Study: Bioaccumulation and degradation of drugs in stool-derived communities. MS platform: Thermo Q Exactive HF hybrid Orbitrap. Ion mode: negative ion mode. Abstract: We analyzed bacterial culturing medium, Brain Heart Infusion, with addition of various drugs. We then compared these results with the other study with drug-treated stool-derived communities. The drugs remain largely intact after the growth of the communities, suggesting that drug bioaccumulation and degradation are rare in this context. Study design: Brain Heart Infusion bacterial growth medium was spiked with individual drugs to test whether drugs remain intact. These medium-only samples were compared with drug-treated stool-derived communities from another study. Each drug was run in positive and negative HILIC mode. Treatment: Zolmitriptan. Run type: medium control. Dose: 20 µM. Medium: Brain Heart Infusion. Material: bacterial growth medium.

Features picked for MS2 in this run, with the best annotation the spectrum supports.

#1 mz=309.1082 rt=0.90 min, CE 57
60.9587 [18]
62.9362 [18]
74.8979 [22]
80.9639 [22]
108.1308 [20]
197.1281 [24]
219.0773 [46] = C11H11N2O3- (loss of C3H6O3)
241.1186 [61]
263.1017 [100] = C13H15N2O4- (loss of CH2O2)
Assignment: Composition C14H17N2O6-; not identified further. Estimated probability 0.97.

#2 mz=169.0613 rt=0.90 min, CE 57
83.0237 [10] = C3H3N2O- (loss of C4H6O2)
95.0249 [15] = C4H3N2O- (loss of C3H6O2)
110.0113 [10]
112.0269 [12]
128.9955 [9]
137.0349 [15] = C6H5N2O2- (loss of CH4O)
139.0504 [100] = C6H7N2O2- (loss of CH2O)
169.0610 [22] = C7H9N2O3- precursor
Assignment: Ion formula probably C7H9N2O3-. Estimated probability 0.86.

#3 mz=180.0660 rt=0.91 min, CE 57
68.0911 [3]
71.9542 [2]
95.0368 [5]
101.8514 [3]
123.0318 [22]
137.0478 [5]
138.0552 [36] = C7H8NO2- (loss of C2H2O)
180.0661 [100] = C9H10NO3- precursor
Assignment: Composition C9H10NO3-; not identified further. Estimated probability 1.00.

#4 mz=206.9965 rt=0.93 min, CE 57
79.9565 [13]
80.9643 [100] = HO3S-
206.9966 [34] = C6H7O6S- precursor
Assignment: Ion C6H7O6S-, likely [M-H]- of C6H8O6S; structure open. Estimated probability 0.99.
Ranked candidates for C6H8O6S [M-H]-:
- hydroxy-[5-(hydroxymethyl)furan-2-yl]methanesulfonic acid, O=S(=O)(O)C(O)c1ccc(CO)o1 (0.31)
- 2-(2,5-dioxooxolan-3-yl)ethanesulfonic acid, O=C1CC(CCS(=O)(=O)O)C(=O)O1 (0.05)
- (4-methyl-2,5-dioxooxolan-3-yl)methanesulfonic acid, CC1C(=O)OC(=O)C1CS(=O)(=O)O (0.05)
- 4.5-Dimethyl-3-hydroxy-2,5-dihydrofuran-2-one sulfate, CC1=C(OS(=O)(=O)O)C(=O)OC1C (0.03)
- other (0.56)

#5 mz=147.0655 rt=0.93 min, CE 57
57.0336 [11] = C3H5O- (loss of C3H6O3)
71.0493 [68] = C4H7O- (loss of C2H4O3)
73.0283 [6] = C3H5O2- (loss of C3H6O2)
85.0285 [48] = C4H5O2- (loss of C2H6O2)
101.0237 [16] = C4H5O3- (loss of C2H6O)
101.0600 [7] = C5H9O2- (loss of CH2O2)
103.0392 [17] = C4H7O3- (loss of C2H4O)
129.0549 [5] = C6H9O3- (loss of H2O)
147.0656 [100] = C6H11O4- precursor
Assignment: Composition C6H11O4-; not identified further. Estimated probability 1.00.

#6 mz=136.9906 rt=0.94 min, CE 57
64.9694 [9] = HO2S- (loss of C3H4O2)
73.0284 [6] = C3H5O2- (loss of O2S)
79.9564 [100]
136.9907 [51] = C3H5O4S- precursor
Assignment: Ion C3H5O4S-, likely [M-H]- of C3H6O4S; structure open. Estimated probability 0.99.
Ranked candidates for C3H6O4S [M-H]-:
- 2-oxopropane-1-sulfonic acid, CC(=O)CS(=O)(=O)O (0.12)
- oxiran-2-ylmethanesulfonic acid, O=S(=O)(O)CC1CO1 (0.04)
- other (0.84)

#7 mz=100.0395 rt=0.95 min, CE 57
72.0446 [59] = C3H6NO- (loss of CO)
72.9922 [50]
100.0397 [100] = C4H6NO2- precursor
Assignment: Composition C4H6NO2-; not identified further. Possibly formed in the source. Estimated probability 0.93.

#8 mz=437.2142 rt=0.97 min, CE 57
88.0392 [55] = C3H6NO2-
122.0650 [31]
146.0812 [48] = C6H12NO3-
218.1027 [100] = C9H16NO5-
Assignment: Composition C18H33N2O10-; not identified further. Estimated probability 1.00.

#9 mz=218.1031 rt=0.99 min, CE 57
71.0130 [12] = C3H3O2-
71.0494 [22] = C4H7O- (piece *C(C)(C)CO)
88.0395 [100] = C3H6NO2-
99.0441 [5] = C5H7O2-
146.0814 [53] = C6H12NO3- (piece *NC(=O)C(O)C(C)(C)CO)
218.1031 [55] = C9H16NO5- precursor
Assignment: [M-H]- of pantothenic acid (C9H17NO5); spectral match. CC(C)(CO)C(O)C(=O)NCCC(=O)O

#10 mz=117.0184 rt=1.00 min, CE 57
73.0286 [100] = C3H5O2- (loss of CO2)
99.0079 [9] = C4H3O3- (loss of H2O)
117.0184 [18] = C4H5O4- precursor
Assignment: Ion C4H5O4-, likely [M-H]- of C4H6O4; structure open. Estimated probability 0.92.
Ranked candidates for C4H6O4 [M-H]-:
- Succinic acid, O=C(O)CCC(=O)O (0.44)
- Methylmalonic acid, CC(C(=O)O)C(=O)O (0.05)
- other (0.51)

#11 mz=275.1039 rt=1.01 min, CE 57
58.8994 [5]
59.0128 [10] = C2H3O2-
71.0127 [10] = C3H3O2-
86.0082 [5]
104.9338 [6]
124.0271 [24]
203.0821 [13] = C11H11N2O2- (loss of C3H4O2)
209.1424 [5]
215.0821 [7] = C12H11N2O2- (loss of C2H4O2)
231.1144 [12] = C13H15N2O2- (loss of CO2)
257.0943 [10]
275.1040 [100] = C14H15N2O4- precursor
Assignment: Composition C14H15N2O4-; not identified further. Estimated probability 0.98.

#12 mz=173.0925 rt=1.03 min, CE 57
128.9638 [3]
130.0866 [100] = C6H12NO2- (loss of HNCO)
Assignment: Ion C7H13N2O3-, likely [M-H]- of C7H14N2O3; structure open. Class: Carboxylic acids and derivatives. Estimated probability 0.99.
Ranked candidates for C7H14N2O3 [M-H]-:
- CC(C)CC(NC(N)=O)C(=O)O (0.19)
- 2-(carbamoylamino)-3-methylpentanoic acid, CCC(C)C(NC(N)=O)C(=O)O (0.15)
- other (0.66)

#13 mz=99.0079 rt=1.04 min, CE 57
53.9781 [9]
55.0178 [17] = C3H3O- (loss of CO2)
57.0698 [10]
71.0127 [20] = C3H3O2- (loss of CO)
99.0077 [100] = C4H3O3- precursor
Assignment: Ion C4H3O3-, likely [M-H]- of C4H4O3; structure open. Estimated probability 0.91.
Ranked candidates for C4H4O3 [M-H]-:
- Succinic anhydride, O=C1CCC(=O)O1 (0.41)
- 3-hydroxycyclobutane-1,2-dione, O=C1CC(O)C1=O (0.05)
- other (0.54)

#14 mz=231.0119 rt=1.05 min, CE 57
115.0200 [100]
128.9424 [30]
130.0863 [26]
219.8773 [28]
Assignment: Composition C6H6F3O6-; not identified further. This ion alone may not settle the call. Estimated probability 0.98.

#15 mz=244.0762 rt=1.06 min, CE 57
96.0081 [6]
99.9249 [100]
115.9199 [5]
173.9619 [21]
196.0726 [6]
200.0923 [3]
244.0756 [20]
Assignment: Not annotated.

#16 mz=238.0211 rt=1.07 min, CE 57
63.9437 [48]
78.9673 [100] = CH3S2-
114.0552 [9] = C5H8NO2-
146.0279 [15] = C5H8NO2S- (loss of C2H4O2S)
238.0201 [5] = C7H12NO4S2- precursor
Assignment: Ion C7H12NO4S2-, likely [M-H]- of C7H13NO4S2; structure open. Estimated probability 0.98.
Ranked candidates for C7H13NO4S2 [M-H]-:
- CSSCC(NC(=O)C(C)O)C(=O)O (in silico) (0.08)
- CSSCC(NC(C)C(=O)O)C(=O)O (in silico) (0.07)
- other (0.85)

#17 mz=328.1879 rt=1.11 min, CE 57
104.9492 [2]
114.0913 [2]
116.0709 [28] = C5H10NO2-
129.1026 [48] = C6H13N2O-
155.0818 [5] = C7H11N2O2-
173.0928 [3] = C7H13N2O3-
227.1761 [5] = C12H23N2O2-
258.1703 [2] = C13H24NO4- (loss of C2H2N2O)
328.1879 [100] = C15H26N3O5- precursor
Assignment: Composition C15H26N3O5-; not identified further. Estimated probability 0.94.

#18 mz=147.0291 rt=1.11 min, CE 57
57.0335 [27] = C3H5O- (loss of C2H2O4)
59.0127 [27] = C2H3O2- (loss of C3H4O3)
68.9946 [10]
71.0493 [47]
85.0285 [100] = C4H5O2- (loss of CH2O3)
87.9243 [8]
101.0235 [44] = C4H5O3- (loss of CH2O2)
101.0599 [7]
102.9481 [15]
103.0391 [32] = C4H7O3- (loss of CO2)
132.9058 [8]
Assignment: Composition C5H7O5-; not identified further. Estimated probability 1.00.

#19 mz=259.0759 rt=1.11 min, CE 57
71.0129 [11] = C3H3O2-
80.9641 [3] = HO3S-
82.0286 [3] = C4H4NO-
111.0193 [4] = C4H3N2O2-
123.0191 [3] = C5H3N2O2-
125.0348 [3] = C5H5N2O2-
139.0506 [14] = C6H7N2O2-
151.0502 [11] = C7H7N2O2-
167.0820 [21] = C8H11N2O2- (loss of C2H4O2S)
187.0544 [6] = C7H11N2O2S- (loss of C3H4O2)
199.0547 [12] = C8H11N2O2S- (loss of C2H4O2)
211.0720 [4] = C9H11N2O4- (loss of CH4S)
215.0859 [7] = C9H15N2O2S- (loss of CO2)
259.0759 [100] = C10H15N2O4S- precursor
Assignment: Composition C10H15N2O4S-; not identified further. Estimated probability 1.00.

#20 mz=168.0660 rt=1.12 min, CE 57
58.0360 [7]
108.0450 [34] = C6H6NO- (loss of C2H4O2)
121.0524 [15]
122.0601 [53] = C7H8NO- (loss of CH2O2)
138.0557 [19] = C7H8NO2- (loss of CH2O)
150.0554 [100] = C8H8NO2- (loss of H2O)
166.0504 [17]
168.0663 [37] = C8H10NO3- precursor
Assignment: Neutral formula C8H11NO3 ([M-H]-); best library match pyridoxine, SMILES Cc1ncc(CO)c(CO)c1O.

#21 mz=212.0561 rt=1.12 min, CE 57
58.0060 [7]
63.9614 [15]
75.0174 [7]
107.0366 [14]
108.0447 [71] = C6H6NO-
115.0860 [8]
136.8761 [8]
138.0560 [7] = C7H8NO2- (loss of C2H2O3)
141.0013 [9]
151.0887 [7]
152.0342 [100] = C7H6NO3- (loss of C2H4O2)
153.0663 [12]
182.0451 [15] = C8H8NO4- (loss of CH2O)
212.0558 [79] = C9H10NO5- precursor
Assignment: Composition C9H10NO5-; not identified further. Estimated probability 0.99.

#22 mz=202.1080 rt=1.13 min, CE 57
52.9100 [11]
58.0290 [14] = C2H4NO-
59.0127 [14] = C2H3O2-
80.9640 [15]
84.0058 [13]
99.9248 [21]
100.0758 [79] = C5H10NO-
100.0821 [10]
118.0499 [91] = C4H8NO3- (loss of C5H8O)
184.0958 [20] = C9H14NO3- (loss of H2O)
193.8090 [11]
202.1078 [100] = C9H16NO4- precursor
Assignment: Ion C9H16NO4-, likely [M-H]- of C9H17NO4; structure open. Estimated probability 0.97.
Ranked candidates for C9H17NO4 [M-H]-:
- 2-hydroxy-4-(3-methylbutanoylamino)butanoic acid, CC(C)CC(=O)NCCC(O)C(=O)O (0.10)
- 2-hydroxy-4-(pentanoylamino)butanoic acid, CCCCC(=O)NCCC(O)C(=O)O (0.06)
- 4-hydroxy-2-(pentanoylamino)butanoic acid, CCCCC(=O)NC(CCO)C(=O)O (in silico) (0.04)
- other (0.80)

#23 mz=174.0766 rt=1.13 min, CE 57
58.0288 [100] = C2H4NO-
102.0549 [18] = C4H8NO2- (loss of C3H4O2)
128.0710 [45] = C6H10NO2- (loss of CH2O2)
130.0866 [17] = C6H12NO2- (loss of CO2)
156.0660 [56] = C7H10NO3- (loss of H2O)
174.0769 [57] = C7H12NO4- precursor
Assignment: Composition C7H12NO4-; not identified further. Estimated probability 1.00.

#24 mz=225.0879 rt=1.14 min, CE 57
59.0128 [6] = C2H3O2-
67.0179 [4] = C4H3O-
71.0127 [7] = C3H3O2-
97.0394 [3] = C4H5N2O-
112.0396 [11] = C5H6NO2-
113.0713 [9] = C5H9N2O-
125.0351 [10] = C5H5N2O2-
153.0662 [14] = C7H9N2O2- (loss of C3H4O2)
165.0664 [31] = C8H9N2O2- (loss of C2H4O2)
167.0457 [12] = C7H7N2O3- (loss of C3H6O)
179.0817 [7] = C9H11N2O2- (loss of CH2O2)
181.0976 [45] = C9H13N2O2- (loss of CO2)
207.0775 [4] = C10H11N2O3- (loss of H2O)
225.0878 [100] = C10H13N2O4- precursor
Assignment: Composition C10H13N2O4-; not identified further. Estimated probability 1.00.

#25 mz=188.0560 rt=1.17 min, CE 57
72.0443 [25] = C3H6NO-
74.0235 [7] = C2H4NO2-
80.9642 [34]
87.0076 [9] = C3H3O3-
99.9248 [23]
100.0394 [100] = C4H6NO2- (loss of C3H4O3)
115.9194 [12]
116.9276 [7]
126.0554 [65] = C6H8NO2- (loss of CH2O3)
141.8671 [14]
144.0294 [18] = C5H6NO4- (loss of C2H4O)
144.0658 [46] = C6H10NO3- (loss of CO2)
159.8787 [8]
188.0558 [17] = C7H10NO5- precursor
Assignment: Composition C7H10NO5-; not identified further. Estimated probability 1.00.

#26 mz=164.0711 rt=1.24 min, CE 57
72.0082 [38] = C2H2NO2- (loss of C7H8)
78.9181 [4]
92.0499 [14] = C6H6N- (loss of C3H4O2)
147.0445 [100] = C9H7O2- (loss of NH3)
164.0712 [64] = C9H10NO2- precursor
Assignment: Composition C9H10NO2-; not identified further. Estimated probability 1.00.

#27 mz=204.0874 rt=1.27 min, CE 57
55.0180 [12] = C3H3O-
72.0082 [100] = C2H2NO2-
73.0285 [4] = C3H5O2-
79.9565 [5]
85.0285 [4]
87.0442 [6] = C4H7O2-
100.0397 [8] = C4H6NO2-
112.0398 [4] = C5H6NO2- (loss of C3H8O3)
118.0402 [35]
128.0344 [21] = C5H6NO3- (loss of C3H8O2)
128.0710 [6] = C6H10NO2- (loss of C2H4O3)
140.0347 [7] = C6H6NO3- (loss of C2H8O2)
160.0509 [61]
204.0879 [10] = C8H14NO5- precursor
Assignment: Composition C8H14NO5-; not identified further. Class: Carboxylic acids and derivatives. Estimated probability 0.97.
Ranked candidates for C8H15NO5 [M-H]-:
- COC(=O)C(C)NC(C(=O)O)C(C)O (in silico) (0.10)
- CCC(NC(C(=O)O)C(C)O)C(=O)O (0.09)
- other (0.81)

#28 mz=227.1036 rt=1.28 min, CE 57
70.0289 [4] = C3H4NO-
80.9158 [3]
97.0398 [11] = C4H5N2O-
98.0243 [3]
126.0427 [5]
138.0919 [4] = C8H12NO- (loss of C2H3NO3)
140.1077 [3]
166.0871 [3]
183.1135 [84] = C9H15N2O2- (loss of CO2)
227.1036 [100] = C10H15N2O4- precursor
Assignment: Composition C10H15N2O4-; not identified further. Possibly formed in the source. Estimated probability 1.00.

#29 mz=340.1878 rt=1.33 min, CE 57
53.9351 [3]
78.9179 [5]
80.9159 [3]
116.0710 [37] = C5H10NO2-
119.8365 [3]
130.0863 [8] = C6H12NO2-
180.1027 [6] = C10H14NO2-
183.1128 [6] = C9H15N2O2-
223.1088 [17] = C11H15N2O3-
296.1991 [5] = C15H26N3O3- (loss of CO2)
340.1881 [100] = C16H26N3O5- precursor
Assignment: Composition C16H26N3O5-; not identified further. Estimated probability 0.99.

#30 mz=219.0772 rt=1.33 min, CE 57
65.9928 [9]
77.0673 [10]
83.0242 [14] = C3H3N2O-
83.9147 [8]
84.0077 [10] = C3H2NO2-
93.0334 [15] = C6H5O-
99.0193 [46] = C3H3N2O2-
110.0112 [13]
111.0192 [24] = C4H3N2O2-
113.0348 [100] = C4H5N2O2-
119.0495 [83] = C8H7O-
132.9902 [10]
174.0551 [12] = C10H8NO2- (loss of CH3NO)
219.0769 [64] = C11H11N2O3- precursor
Assignment: Composition C11H11N2O3-; not identified further. Possibly formed in the source. Estimated probability 1.00.
